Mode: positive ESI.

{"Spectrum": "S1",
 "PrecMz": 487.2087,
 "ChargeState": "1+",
 "peaks": [[487.2087, 999, "C28H32NaO6+ precursor"], [419.1462, 801, "C23H24NaO6+"], [347.0889, 336, "C19H16NaO5+"], [319.0942, 227, "C18H16NaO4+"], [363.0833, 222, "C19H16NaO6+"], [95.0855, 202, "C7H11+"], [81.0700, 187, "C6H9+"], [401.1358, 153, "C23H22NaO5+"], [123.0803, 141, "C8H11O+"], [141.0910, 141, "C8H13O2+"], [105.0335, 129, "C7H5O+"], [418.1372, 111], [373.1400, 104, "C22H22NaO4+"], [135.1168, 99, "C10H15+"], [121.1009, 99], [391.1505, 96, "C22H24NaO5+"], [107.0854, 93, "C8H11+"], [109.1012, 93, "C8H13+"], [93.0701, 89, "C7H9+"], [99.0803, 86, "C6H11O+"], [279.0263, 82, "C14H8NaO5+"], [133.1010, 81, "C10H13+"], [69.0702, 71, "C5H9+"], [278.0205, 70], [119.0857, 67, "C9H11+"], [147.1165, 63, "C11H15+"], [147.0439, 62, "C9H7O2+"], [159.1165, 59, "C12H15+"], [113.0596, 58, "C6H9O2+"], [123.1165, 57, "C9H15+"], [331.0569, 55, "C18H12NaO5+"], [67.0545, 52, "C5H7+"], [145.1007, 51, "C11H13+"], [105.0698, 43, "C8H9+"], [149.1325, 43, "C11H17+"], [417.1309, 43, "C23H22NaO6+"]]}
Annotation: C28H32NaO6+; most likely C28H32O6 as [M+Na]+. No structure assigned. Retention time: 402 s.

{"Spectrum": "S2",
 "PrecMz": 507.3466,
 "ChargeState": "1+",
 "peaks": [[139.0753, 999, "C8H11O2+"], [69.0702, 443, "C5H9+"], [489.3363, 347, "C33H45O3+"], [309.1850, 292, "C21H25O2+"], [403.2628, 267, "C28H35O2+"], [279.1382, 264, "C19H19O2+"], [223.0753, 241, "C15H11O2+"], [347.2007, 227, "C24H27O2+"], [421.2736, 206, "C28H37O3+"], [149.1325, 175, "C11H17+"], [91.0542, 168, "C7H7+"], [93.0700, 163, "C7H9+"], [95.0856, 156, "C7H11+"], [351.2681, 154, "C25H35O+"], [123.1168, 148, "C9H15+"], [107.0856, 145, "C8H11+"], [335.2002, 145, "C23H27O2+"], [295.2054, 138, "C21H27O+"], [81.0700, 134, "C6H9+"], [121.1012, 133], [365.2116, 126, "C24H29O3+"], [145.1011, 122, "C11H13+"], [109.1012, 115, "C8H13+"], [471.3249, 114, "C33H43O2+"], [167.1431, 112, "C11H19O+"], [291.1384, 108, "C20H19O2+"], [353.2122, 98, "C23H29O3+"], [111.0805, 97, "C7H11O+"], [141.1272, 96, "C9H17O+"], [333.1861, 93], [137.1326, 87, "C10H17+"], [173.0962, 86, "C12H13O+"], [415.2630, 84], [277.1232, 81, "C19H17O2+"], [267.1383, 81, "C18H19O2+"], [259.1697, 79, "C17H23O2+"]]}
Annotation: Composition C33H47O4+; not identified further. Retention time: 404 s.

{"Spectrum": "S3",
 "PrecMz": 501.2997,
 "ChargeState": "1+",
 "peaks": [[105.0335, 999, "C7H5O+"], [309.1121, 433, "C19H17O4+"], [255.0650, 226, "C15H11O4+"], [377.1748, 153, "C24H25O4+"], [81.0701, 145, "C6H9+"], [95.0855, 144, "C7H11+"], [195.0287, 134], [311.1276, 131, "C19H19O4+"], [231.0650, 102, "C13H11O4+"], [69.0702, 99, "C5H9+"], [113.0596, 89, "C6H9O2+"], [445.2379, 84, "C29H33O4+"], [123.1168, 72, "C9H15+"], [501.2961, 70, "C33H41O4+ precursor"], [433.2381, 62, "C28H33O4+"], [95.0491, 59, "C6H7O+"], [107.0855, 58, "C8H11+"], [109.1011, 58, "C8H13+"], [135.1167, 55, "C10H15+"], [175.1479, 48, "C13H19+"], [249.0748, 43], [125.0959, 42, "C8H13O+"], [365.1743, 42, "C23H25O4+"], [93.0699, 39], [67.0546, 36], [137.1325, 33], [133.1011, 32], [71.0495, 31], [379.1887, 30], [341.2103, 29], [219.1009, 29], [193.1586, 28], [243.0658, 28], [131.0704, 27], [267.0661, 27], [121.1009, 26]]}
Annotation: Composition C33H41O4+; not identified further. Retention time: 403 s.

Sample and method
Source given for the study: environmental samples
MS platform: Q Exactive
Preparation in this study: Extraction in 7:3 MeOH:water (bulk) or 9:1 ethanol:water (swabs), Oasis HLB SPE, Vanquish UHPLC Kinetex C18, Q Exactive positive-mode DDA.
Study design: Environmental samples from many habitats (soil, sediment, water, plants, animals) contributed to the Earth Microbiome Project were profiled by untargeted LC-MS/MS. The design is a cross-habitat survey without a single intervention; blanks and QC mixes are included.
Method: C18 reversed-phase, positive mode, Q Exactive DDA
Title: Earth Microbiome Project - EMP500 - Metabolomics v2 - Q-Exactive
